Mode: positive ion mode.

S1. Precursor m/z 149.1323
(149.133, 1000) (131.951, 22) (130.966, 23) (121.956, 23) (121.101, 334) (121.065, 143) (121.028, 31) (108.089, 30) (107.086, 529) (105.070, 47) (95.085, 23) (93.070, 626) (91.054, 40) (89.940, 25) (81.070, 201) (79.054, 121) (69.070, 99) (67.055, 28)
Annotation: Composition C11H17+; not identified further. Confidence 1.00. RT 4.4 min.
Assigned peaks: 149.133: C11H17+ precursor; 121.101: C9H13+ (loss of C2H4); 107.086: C8H11+ (loss of C3H6); 105.070: C8H9+ (loss of C3H8); 93.070: C7H9+ (loss of C4H8); 91.054: C7H7+ (loss of C4H10); 81.070: C6H9+ (loss of C5H8); 79.054: C6H7+ (loss of C5H10); 69.070: C5H9+ (loss of C6H8); 67.055: C5H7+ (loss of C6H10)

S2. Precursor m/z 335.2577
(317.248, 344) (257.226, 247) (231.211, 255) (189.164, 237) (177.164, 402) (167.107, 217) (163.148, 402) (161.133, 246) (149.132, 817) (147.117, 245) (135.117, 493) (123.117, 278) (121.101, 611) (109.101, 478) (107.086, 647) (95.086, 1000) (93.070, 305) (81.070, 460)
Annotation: Composition C21H35O3+; not identified further. Confidence 1.00. RT 4.9 min.
Assigned peaks: 317.248: C21H33O2+ (loss of H2O); 257.226: C19H29+ (loss of C2H6O3); 231.211: C17H27+; 189.164: C14H21+; 177.164: C13H21+; 167.107: C10H15O2+; 163.148: C12H19+; 161.133: C12H17+; 149.132: C11H17+; 147.117: C11H15+; 135.117: C10H15+; 123.117: C9H15+; 121.101: C9H13+; 109.101: C8H13+; 107.086: C8H11+; 95.086: C7H11+; 93.070: C7H9+; 81.070: C6H9+

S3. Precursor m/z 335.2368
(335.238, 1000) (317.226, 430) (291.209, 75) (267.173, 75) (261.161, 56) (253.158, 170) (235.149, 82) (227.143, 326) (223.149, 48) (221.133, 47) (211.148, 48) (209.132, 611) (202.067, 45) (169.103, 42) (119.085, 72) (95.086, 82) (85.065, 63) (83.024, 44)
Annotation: Ion formula probably C24H31O+. Confidence 0.85. RT 4.6 min.
Assigned peaks: 335.238: C24H31O+ precursor; 317.226: C24H29+ (loss of H2O); 267.173: C19H23O+ (loss of C5H8); 253.158: C18H21O+ (loss of C6H10); 235.149: C18H19+; 227.143: C16H19O+; 221.133: C17H17+; 211.148: C16H19+; 209.132: C16H17+; 119.085: C9H11+; 95.086: C7H11+; 85.065: C5H9O+

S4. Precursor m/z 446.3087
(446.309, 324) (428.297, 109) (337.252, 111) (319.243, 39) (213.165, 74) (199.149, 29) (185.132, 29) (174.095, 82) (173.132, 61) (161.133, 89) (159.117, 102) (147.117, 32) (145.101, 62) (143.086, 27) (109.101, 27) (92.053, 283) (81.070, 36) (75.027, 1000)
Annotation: Ion formula probably C27H44NO2S+. Confidence 0.72. RT 4.8 min.
Assigned peaks: 446.309: C27H44NO2S+ precursor; 428.297: C27H42NOS+ (loss of H2O); 337.252: C24H33O+; 213.165: C16H21+; 174.095: C8H16NOS+; 173.132: C13H17+; 161.133: C12H17+; 159.117: C12H15+; 145.101: C11H13+; 92.053: C3H10NS+; 75.027: C3H7S+
Ranked candidates: CSCCNC(=O)CCC(C)C1CCC2C3C(O)C(O)C4CC(O)CCC4(C)C3CCC12C as [M+H-2H2O]+ (0.17); CSCCNC(=O)CCC(C)C1CCC2C3C(O)CC4CC(=O)CCC4(C)C3CCC12C as [M+H-H2O]+ (in silico) (0.06); other (0.77)

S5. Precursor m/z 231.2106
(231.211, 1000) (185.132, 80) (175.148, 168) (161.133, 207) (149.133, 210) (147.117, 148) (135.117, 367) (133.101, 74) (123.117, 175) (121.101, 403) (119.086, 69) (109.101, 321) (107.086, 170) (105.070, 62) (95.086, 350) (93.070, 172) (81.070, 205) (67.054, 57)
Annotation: Composition C17H27+; not identified further. Confidence 1.00. RT 4.9 min.
Assigned peaks: 231.211: C17H27+ precursor; 175.148: C13H19+ (loss of C4H8); 161.133: C12H17+ (loss of C5H10); 149.133: C11H17+ (loss of C6H10); 147.117: C11H15+ (loss of C6H12); 135.117: C10H15+ (loss of C7H12); 133.101: C10H13+ (loss of C7H14); 123.117: C9H15+; 121.101: C9H13+; 119.086: C9H11+; 109.101: C8H13+; 107.086: C8H11+; 105.070: C8H9+; 95.086: C7H11+; 93.070: C7H9+; 81.070: C6H9+; 67.054: C5H7+
Ranked candidates for C17H28O [M+H-H2O]+: OC1(C2CCC3CCCCC3C2)C2CCCCC21 (0.11); 8-(cyclohepten-1-yl)spiro[4.5]decan-8-ol, OC1(C2=CCCCCC2)CCC2(CCCC2)CC1 (0.05); di(cycloocten-1-yl)methanol, OC(C1=CCCCCCC1)C1=CCCCCCC1 (0.04); other (0.80)

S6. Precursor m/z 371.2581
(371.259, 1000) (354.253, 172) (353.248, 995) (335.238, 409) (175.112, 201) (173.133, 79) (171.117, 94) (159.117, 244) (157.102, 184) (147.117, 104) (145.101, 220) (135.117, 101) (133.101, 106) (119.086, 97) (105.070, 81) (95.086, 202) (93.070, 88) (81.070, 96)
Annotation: Composition C24H35O3+; not identified further. Confidence 1.00. RT 4.8 min.
Assigned peaks: 371.259: C24H35O3+ precursor; 353.248: C24H33O2+ (loss of H2O); 335.238: C24H31O+ (loss of 2 H2O); 175.112: C12H15O+; 173.133: C13H17+; 171.117: C13H15+; 159.117: C12H15+; 157.102: C12H13+; 147.117: C11H15+; 145.101: C11H13+; 135.117: C10H15+; 133.101: C10H13+; 119.086: C9H11+; 105.070: C8H9+; 95.086: C7H11+; 93.070: C7H9+; 81.070: C6H9+

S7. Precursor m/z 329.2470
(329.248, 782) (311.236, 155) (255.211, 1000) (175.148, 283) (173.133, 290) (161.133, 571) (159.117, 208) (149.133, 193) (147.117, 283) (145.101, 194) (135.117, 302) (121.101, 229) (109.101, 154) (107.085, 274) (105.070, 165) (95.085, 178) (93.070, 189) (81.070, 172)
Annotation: Composition C22H33O2+; not identified further. Likely class: Steroids and steroid derivatives. Confidence 1.00. RT 4.6 min.
Assigned peaks: 329.248: C22H33O2+ precursor; 311.236: C22H31O+ (loss of H2O); 255.211: C19H27+ (loss of C3H6O2); 175.148: C13H19+; 173.133: C13H17+; 161.133: C12H17+; 159.117: C12H15+; 149.133: C11H17+; 147.117: C11H15+; 145.101: C11H13+; 135.117: C10H15+; 121.101: C9H13+; 109.101: C8H13+; 107.085: C8H11+; 105.070: C8H9+; 95.085: C7H11+; 93.070: C7H9+; 81.070: C6H9+

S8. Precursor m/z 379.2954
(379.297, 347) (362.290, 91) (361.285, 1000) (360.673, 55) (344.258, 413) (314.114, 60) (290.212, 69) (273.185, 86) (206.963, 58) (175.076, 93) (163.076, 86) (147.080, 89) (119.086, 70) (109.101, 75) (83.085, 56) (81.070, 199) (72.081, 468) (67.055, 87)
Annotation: Likely formula C22H38N2O3 ([M+H]+, ion C22H39N2O3+). Confidence 0.88. RT 4.6 min.
Assigned peaks: 379.297: C22H39N2O3+ precursor; 361.285: C22H37N2O2+ (loss of H2O); 344.258: C22H34NO2+ (loss of H2O + NH3); 290.212: C18H28NO2+ (loss of C4H11NO); 175.076: C11H11O2+; 163.076: C10H11O2+; 147.080: C10H11O+; 119.086: C9H11+; 109.101: C8H13+; 83.085: C6H11+; 81.070: C6H9+; 72.081: C4H10N+; 67.055: C5H7+

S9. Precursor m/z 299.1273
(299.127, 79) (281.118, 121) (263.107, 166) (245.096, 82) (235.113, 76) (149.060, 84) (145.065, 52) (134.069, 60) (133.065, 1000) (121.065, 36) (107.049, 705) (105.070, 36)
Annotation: [M+H]+ of Enterolactone (C18H18O4); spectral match. O=C1OCC(Cc2cccc(O)c2)C1Cc1cccc(O)c1. RT 4.2 min.
Assigned peaks: 299.127: C18H19O4+ precursor; 281.118: C18H17O3+ (loss of H2O); 263.107: C18H15O2+ (loss of 2 H2O); 245.096: C18H13O+ (loss of 3 H2O); 235.113: C17H15O+ (loss of CH2O2 + H2O); 149.060: C9H9O2+; 145.065: C10H9O+; 133.065: C9H9O+; 121.065: C8H9O+; 107.049: C7H7O+ (*Cc1cccc(O)c1); 105.070: C8H9+

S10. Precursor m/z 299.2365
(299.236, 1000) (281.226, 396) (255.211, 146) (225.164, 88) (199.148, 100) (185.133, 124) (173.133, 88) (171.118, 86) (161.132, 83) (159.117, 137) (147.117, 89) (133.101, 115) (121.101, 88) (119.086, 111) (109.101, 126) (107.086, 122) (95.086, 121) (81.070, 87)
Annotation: Composition C21H31O+; not identified further. Likely class: Steroids and steroid derivatives. Confidence 1.00. RT 4.9 min.
Assigned peaks: 299.236: C21H31O+ precursor; 281.226: C21H29+ (loss of H2O); 255.211: C19H27+ (loss of C2H4O); 225.164: C17H21+ (loss of C4H10O); 199.148: C15H19+; 185.133: C14H17+; 173.133: C13H17+; 171.118: C13H15+; 161.132: C12H17+; 159.117: C12H15+; 147.117: C11H15+; 133.101: C10H13+; 121.101: C9H13+; 119.086: C9H11+; 109.101: C8H13+; 107.086: C8H11+; 95.086: C7H11+; 81.070: C6H9+

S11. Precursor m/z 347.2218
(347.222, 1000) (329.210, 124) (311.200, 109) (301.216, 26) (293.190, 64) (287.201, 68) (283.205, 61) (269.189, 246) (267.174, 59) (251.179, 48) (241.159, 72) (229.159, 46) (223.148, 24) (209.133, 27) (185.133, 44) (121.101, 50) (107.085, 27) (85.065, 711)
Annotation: Likely formula C21H30O4 ([M+H]+, ion C21H31O4+). Confidence 0.96. RT 4.4 min.
Assigned peaks: 347.222: C21H31O4+ precursor; 329.210: C21H29O3+ (loss of H2O); 311.200: C21H27O2+ (loss of 2 H2O); 293.190: C21H25O+ (loss of 3 H2O); 287.201: C19H27O2+ (loss of C2H4O2); 283.205: C20H27O+ (loss of CH2O2 + H2O); 269.189: C19H25O+ (loss of C2H6O3); 267.174: C19H23O+ (loss of C2H8O3); 251.179: C19H23+ (loss of C2H8O4); 241.159: C17H21O+; 229.159: C16H21O+; 185.133: C14H17+; 121.101: C9H13+; 85.065: C5H9O+
Ranked candidates for C21H30O4 [M+H]+: CC(=O)C1CCC2C3=CC(=O)C4CC(O)CCC4(C)C3C(O)CC12C (0.11); CC(=O)C1CCC2C3=CC(=O)C4CC(O)C(O)CC4(C)C3CCC12C (0.06); CC(=O)C1CCC2C3C(=O)C=C4CC(O)CCC4(C)C3C(O)CC12C (0.05); CC(=O)C1CCC2C3CC(O)C4=CC(=O)CC(O)C4(C)C3CCC12C (0.04); other (0.74)

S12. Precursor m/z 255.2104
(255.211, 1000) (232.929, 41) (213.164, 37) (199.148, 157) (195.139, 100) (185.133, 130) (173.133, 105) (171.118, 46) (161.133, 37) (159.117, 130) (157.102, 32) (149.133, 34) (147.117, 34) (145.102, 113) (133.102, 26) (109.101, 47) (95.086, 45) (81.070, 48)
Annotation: Composition C19H27+; not identified further. Confidence 0.96. RT 4.9 min.
Assigned peaks: 255.211: C19H27+ precursor; 213.164: C16H21+ (loss of C3H6); 199.148: C15H19+ (loss of C4H8); 185.133: C14H17+ (loss of C5H10); 173.133: C13H17+ (loss of C6H10); 171.118: C13H15+ (loss of C6H12); 161.133: C12H17+ (loss of C7H10); 159.117: C12H15+ (loss of C7H12); 149.133: C11H17+; 147.117: C11H15+; 145.102: C11H13+; 133.102: C10H13+; 109.101: C8H13+; 95.086: C7H11+; 81.070: C6H9+

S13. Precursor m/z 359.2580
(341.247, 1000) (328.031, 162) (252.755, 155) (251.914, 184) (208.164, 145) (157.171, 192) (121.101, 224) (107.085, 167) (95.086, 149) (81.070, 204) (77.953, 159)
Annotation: Composition C23H35O3+; not identified further. Confidence 0.98. RT 4.6 min.
Assigned peaks: 341.247: C23H33O2+ (loss of H2O); 121.101: C9H13+; 107.085: C8H11+; 95.086: C7H11+; 81.070: C6H9+
Ranked candidates for C23H34O3 [M+H]+: CC(=O)C1CCC2(C)C(CCC3C4CCC(C(C)=O)C4(C)CC(=O)C32)C1 (0.10); CC=C1C(=O)C2C3CCC(CC(=O)O)C3(C)CCC2C2(C)CCCCC12 (0.05); other (0.85)

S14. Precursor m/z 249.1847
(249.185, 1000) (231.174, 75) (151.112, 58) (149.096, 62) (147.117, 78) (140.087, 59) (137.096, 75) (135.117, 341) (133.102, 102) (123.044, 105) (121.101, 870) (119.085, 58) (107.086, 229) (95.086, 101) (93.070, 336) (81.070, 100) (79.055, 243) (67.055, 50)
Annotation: Composition C16H25O2+; not identified further. Confidence 1.00. RT 4.4 min.
Assigned peaks: 249.185: C16H25O2+ precursor; 231.174: C16H23O+ (loss of H2O); 151.112: C10H15O+ (loss of C6H10O); 149.096: C10H13O+; 147.117: C11H15+; 137.096: C9H13O+; 135.117: C10H15+; 133.102: C10H13+; 123.044: C7H7O2+; 121.101: C9H13+; 119.085: C9H11+; 107.086: C8H11+; 95.086: C7H11+; 93.070: C7H9+; 81.070: C6H9+; 79.055: C6H7+; 67.055: C5H7+

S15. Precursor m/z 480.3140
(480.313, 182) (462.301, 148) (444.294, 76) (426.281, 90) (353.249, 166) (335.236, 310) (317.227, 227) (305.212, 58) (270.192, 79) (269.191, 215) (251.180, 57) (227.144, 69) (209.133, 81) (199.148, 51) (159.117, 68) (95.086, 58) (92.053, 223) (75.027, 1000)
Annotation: Composition C27H46NO4S+; not identified further. Confidence 1.00. RT 4.8 min.
Assigned peaks: 480.313: C27H46NO4S+ precursor; 462.301: C27H44NO3S+ (loss of H2O); 444.294: C27H42NO2S+ (loss of 2 H2O); 335.236: C24H31O+; 317.227: C24H29+; 305.212: C19H29O3+; 269.191: C19H25O+; 251.180: C19H23+; 227.144: C16H19O+; 209.133: C16H17+; 199.148: C15H19+; 159.117: C12H15+; 95.086: C7H11+; 92.053: C3H10NS+; 75.027: C3H7S+

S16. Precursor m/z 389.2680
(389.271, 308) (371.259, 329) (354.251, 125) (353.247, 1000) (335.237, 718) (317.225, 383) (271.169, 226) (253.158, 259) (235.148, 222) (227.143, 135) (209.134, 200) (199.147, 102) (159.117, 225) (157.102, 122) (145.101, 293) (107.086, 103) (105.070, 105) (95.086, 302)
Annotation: Composition C24H37O4+; not identified further. Likely class: Steroids and steroid derivatives. Confidence 1.00. RT 4.6 min.
Assigned peaks: 389.271: C24H37O4+ precursor; 371.259: C24H35O3+ (loss of H2O); 353.247: C24H33O2+ (loss of 2 H2O); 335.237: C24H31O+ (loss of 3 H2O); 317.225: C24H29+ (loss of H8O4); 271.169: C18H23O2+; 227.143: C16H19O+; 209.134: C16H17+; 199.147: C15H19+; 159.117: C12H15+; 157.102: C12H13+; 145.101: C11H13+; 107.086: C8H11+; 105.070: C8H9+; 95.086: C7H11+

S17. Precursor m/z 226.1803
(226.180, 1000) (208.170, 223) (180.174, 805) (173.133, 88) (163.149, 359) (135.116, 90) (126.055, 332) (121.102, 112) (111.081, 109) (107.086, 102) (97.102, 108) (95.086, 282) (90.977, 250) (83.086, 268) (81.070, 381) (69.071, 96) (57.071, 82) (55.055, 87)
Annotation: Composition C13H24NO2+; not identified further. Confidence 1.00. RT 4.3 min.
Assigned peaks: 226.180: C13H24NO2+ precursor; 208.170: C13H22NO+ (loss of H2O); 180.174: C12H22N+ (loss of CH2O2); 173.133: C13H17+ (loss of 2 H2O + NH3); 163.149: C12H19+ (loss of CH5NO2); 135.116: C10H15+ (loss of C3H9NO2); 126.055: C6H8NO2+; 121.102: C9H13+; 111.081: C7H11O+; 107.086: C8H11+; 97.102: C7H13+; 95.086: C7H11+; 83.086: C6H11+; 81.070: C6H9+; 69.071: C5H9+; 57.071: C4H9+; 55.055: C4H7+

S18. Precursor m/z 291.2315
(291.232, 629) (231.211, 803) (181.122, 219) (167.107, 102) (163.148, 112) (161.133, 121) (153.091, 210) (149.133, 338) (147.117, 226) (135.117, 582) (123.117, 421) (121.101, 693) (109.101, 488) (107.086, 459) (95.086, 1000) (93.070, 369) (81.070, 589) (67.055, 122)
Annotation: Composition C19H31O2+; not identified further. Confidence 0.99. RT 4.9 min.
Assigned peaks: 291.232: C19H31O2+ precursor; 231.211: C17H27+ (loss of C2H4O2); 181.122: C11H17O2+; 167.107: C10H15O2+; 163.148: C12H19+; 161.133: C12H17+; 153.091: C9H13O2+; 149.133: C11H17+; 147.117: C11H15+; 135.117: C10H15+; 123.117: C9H15+; 121.101: C9H13+; 109.101: C8H13+; 107.086: C8H11+; 95.086: C7H11+; 93.070: C7H9+; 81.070: C6H9+; 67.055: C5H7+
Ranked candidates: CC12CCC3C(CCC4CCCCC43C)C1CC(=O)OC2 as [M+H]+ (0.24); CC1(O)CCC2C(CCC3CCCCC32C)C1CCC(=O)O as [M+H-H2O]+ (0.03); other (0.73)

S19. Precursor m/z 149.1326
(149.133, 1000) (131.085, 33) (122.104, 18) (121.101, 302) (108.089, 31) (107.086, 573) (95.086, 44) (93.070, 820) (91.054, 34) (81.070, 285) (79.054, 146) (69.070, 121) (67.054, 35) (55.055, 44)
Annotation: Composition C11H17+; not identified further. Confidence 1.00. RT 4.9 min.
Assigned peaks: 149.133: C11H17+ precursor; 121.101: C9H13+ (loss of C2H4); 107.086: C8H11+ (loss of C3H6); 95.086: C7H11+ (loss of C4H6); 93.070: C7H9+ (loss of C4H8); 91.054: C7H7+ (loss of C4H10); 81.070: C6H9+ (loss of C5H8); 79.054: C6H7+ (loss of C5H10); 69.070: C5H9+ (loss of C6H8); 67.054: C5H7+ (loss of C6H10); 55.055: C4H7+ (loss of C7H10)

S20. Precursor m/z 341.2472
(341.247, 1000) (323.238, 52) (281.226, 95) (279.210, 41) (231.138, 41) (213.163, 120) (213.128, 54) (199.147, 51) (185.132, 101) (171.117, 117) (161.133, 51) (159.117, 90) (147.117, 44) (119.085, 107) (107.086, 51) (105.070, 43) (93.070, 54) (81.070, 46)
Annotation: Composition C23H33O2+; not identified further. Confidence 1.00. RT 4.6 min.
Assigned peaks: 341.247: C23H33O2+ precursor; 323.238: C23H31O+ (loss of H2O); 281.226: C21H29+ (loss of C2H4O2); 279.210: C21H27+ (loss of C2H6O2); 231.138: C15H19O2+; 213.163: C16H21+; 213.128: C15H17O+; 199.147: C15H19+; 185.132: C14H17+; 171.117: C13H15+; 161.133: C12H17+; 159.117: C12H15+; 147.117: C11H15+; 119.085: C9H11+; 107.086: C8H11+; 105.070: C8H9+; 93.070: C7H9+; 81.070: C6H9+

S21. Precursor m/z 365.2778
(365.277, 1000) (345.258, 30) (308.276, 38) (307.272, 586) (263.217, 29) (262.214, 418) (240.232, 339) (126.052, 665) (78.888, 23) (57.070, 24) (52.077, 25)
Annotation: Lauramidopropyl betaine, CCCCCCCCCCCC(=O)NCCC[N+](C)(C)CC(=O)[O-] or a close isomer (C19H38N2O3, [M+Na]+). Likely class: Carboxylic acids and derivatives. Confidence 0.94. RT 4.9 min.
Assigned peaks: 365.277: C19H38N2NaO3+ precursor; 307.272: C17H36N2NaO+ (loss of C2H2O2); 262.214: C15H29NNaO+; 240.232: C15H30NO+; 126.052: C4H9NNaO2+
Ranked candidates for C19H38N2O3 [M+Na]+: Lauramidopropyl betaine, CCCCCCCCCCCC(=O)NCCC[N+](C)(C)CC(=O)[O-] (0.94); other (0.06)

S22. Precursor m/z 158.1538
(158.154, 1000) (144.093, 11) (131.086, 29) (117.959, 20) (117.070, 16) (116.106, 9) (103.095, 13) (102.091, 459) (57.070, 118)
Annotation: Likely formula C9H19NO ([M+H]+, ion C9H20NO+). Confidence 0.98. RT 4.6 min.
Assigned peaks: 158.154: C9H20NO+ precursor; 102.091: C5H12NO+ (loss of C4H8); 57.070: C4H9+

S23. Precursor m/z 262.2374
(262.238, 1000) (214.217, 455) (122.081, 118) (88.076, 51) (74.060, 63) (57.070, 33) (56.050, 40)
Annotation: Composition C14H32NO3+; not identified further. Confidence 0.98. RT 4.4 min.
Assigned peaks: 262.238: C14H32NO3+ precursor; 214.217: C13H28NO+ (loss of CH4O2); 122.081: C4H12NO3+; 88.076: C4H10NO+; 74.060: C3H8NO+; 57.070: C4H9+; 56.050: C3H6N+

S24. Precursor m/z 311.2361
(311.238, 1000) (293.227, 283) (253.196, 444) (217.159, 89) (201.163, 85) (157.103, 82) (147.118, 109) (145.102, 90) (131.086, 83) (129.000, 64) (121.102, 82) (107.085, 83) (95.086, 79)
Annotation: Composition C22H31O+; not identified further. Confidence 0.99. RT 4.5 min.
Assigned peaks: 311.238: C22H31O+ precursor; 293.227: C22H29+ (loss of H2O); 253.196: C19H25+ (loss of C3H6O); 217.159: C15H21O+ (loss of C7H10); 201.163: C15H21+; 147.118: C11H15+; 145.102: C11H13+; 131.086: C10H11+; 121.102: C9H13+; 107.085: C8H11+; 95.086: C7H11+

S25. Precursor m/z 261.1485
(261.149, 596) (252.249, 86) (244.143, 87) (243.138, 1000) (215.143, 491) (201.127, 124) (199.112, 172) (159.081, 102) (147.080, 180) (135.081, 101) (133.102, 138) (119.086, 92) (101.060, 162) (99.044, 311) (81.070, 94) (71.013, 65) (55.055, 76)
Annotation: Likely formula C16H20O3 ([M+H]+, ion C16H21O3+). Confidence 0.77. RT 4.3 min.
Assigned peaks: 261.149: C16H21O3+ precursor; 243.138: C16H19O2+ (loss of H2O); 215.143: C15H19O+ (loss of CH2O2); 201.127: C14H17O+ (loss of C2H4O2); 199.112: C14H15O+ (loss of C2H6O2); 159.081: C11H11O+; 147.080: C10H11O+; 135.081: C9H11O+; 133.102: C10H13+; 119.086: C9H11+; 101.060: C5H9O2+; 99.044: C5H7O2+; 81.070: C6H9+; 71.013: C3H3O2+; 55.055: C4H7+
Ranked candidates: CC(O)C=CC1C=CC(=O)C1=CCCCCCC(=O)O as [M+H-H2O]+ (0.07); CC=CCC1C=CC(=O)C1=CCC1CCCC(=O)O1 as [M+H]+ (0.05); other (0.88)

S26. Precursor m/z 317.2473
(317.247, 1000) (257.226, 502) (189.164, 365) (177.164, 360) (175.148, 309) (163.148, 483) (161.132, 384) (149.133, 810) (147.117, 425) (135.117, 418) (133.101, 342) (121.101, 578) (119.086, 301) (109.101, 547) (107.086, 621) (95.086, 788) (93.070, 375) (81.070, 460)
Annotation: Composition C21H33O2+; not identified further. Confidence 1.00. RT 4.9 min.
Assigned peaks: 317.247: C21H33O2+ precursor; 257.226: C19H29+ (loss of C2H4O2); 189.164: C14H21+; 177.164: C13H21+; 175.148: C13H19+; 163.148: C12H19+; 161.132: C12H17+; 149.133: C11H17+; 147.117: C11H15+; 135.117: C10H15+; 133.101: C10H13+; 121.101: C9H13+; 119.086: C9H11+; 109.101: C8H13+; 107.086: C8H11+; 95.086: C7H11+; 93.070: C7H9+; 81.070: C6H9+

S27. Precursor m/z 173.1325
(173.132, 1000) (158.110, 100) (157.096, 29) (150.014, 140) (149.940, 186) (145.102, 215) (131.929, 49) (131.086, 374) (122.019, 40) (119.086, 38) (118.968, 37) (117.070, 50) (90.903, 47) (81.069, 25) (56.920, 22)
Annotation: Composition C13H17+; not identified further. Possibly formed in the source. Confidence 1.00. RT 4.7 min.
Assigned peaks: 173.132: C13H17+ precursor; 158.110: C12H14+•; 145.102: C11H13+ (loss of C2H4); 131.086: C10H11+ (loss of C3H6); 119.086: C9H11+ (loss of C4H6); 117.070: C9H9+ (loss of C4H8); 81.069: C6H9+ (loss of C7H8)

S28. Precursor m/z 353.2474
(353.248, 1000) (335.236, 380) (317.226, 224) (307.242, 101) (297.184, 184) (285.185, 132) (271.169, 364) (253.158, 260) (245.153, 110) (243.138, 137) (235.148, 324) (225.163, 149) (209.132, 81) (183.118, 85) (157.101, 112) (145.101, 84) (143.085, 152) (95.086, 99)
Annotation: Composition C24H33O2+; not identified further. Confidence 0.99. RT 4.6 min.
Assigned peaks: 353.248: C24H33O2+ precursor; 335.236: C24H31O+ (loss of H2O); 317.226: C24H29+ (loss of 2 H2O); 307.242: C23H31+ (loss of CH2O2); 297.184: C20H25O2+ (loss of C4H8); 285.185: C19H25O2+ (loss of C5H8); 271.169: C18H23O2+ (loss of C6H10); 253.158: C18H21O+; 245.153: C16H21O2+; 243.138: C16H19O2+; 235.148: C18H19+; 225.163: C17H21+; 209.132: C16H17+; 183.118: C14H15+; 157.101: C12H13+; 145.101: C11H13+; 143.085: C11H11+; 95.086: C7H11+

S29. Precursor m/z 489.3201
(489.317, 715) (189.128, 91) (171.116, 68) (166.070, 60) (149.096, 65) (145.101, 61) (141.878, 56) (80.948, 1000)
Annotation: Unassigned. RT 4.5 min.

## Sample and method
Species: Rattus
Instrument: Q Exactive
Preparation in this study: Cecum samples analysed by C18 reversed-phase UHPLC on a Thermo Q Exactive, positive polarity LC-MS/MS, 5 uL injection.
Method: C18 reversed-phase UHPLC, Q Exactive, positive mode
Material: cecum
Dataset: SEED - Rat Cecum
Keywords: SEED, CMI, rat, cecum
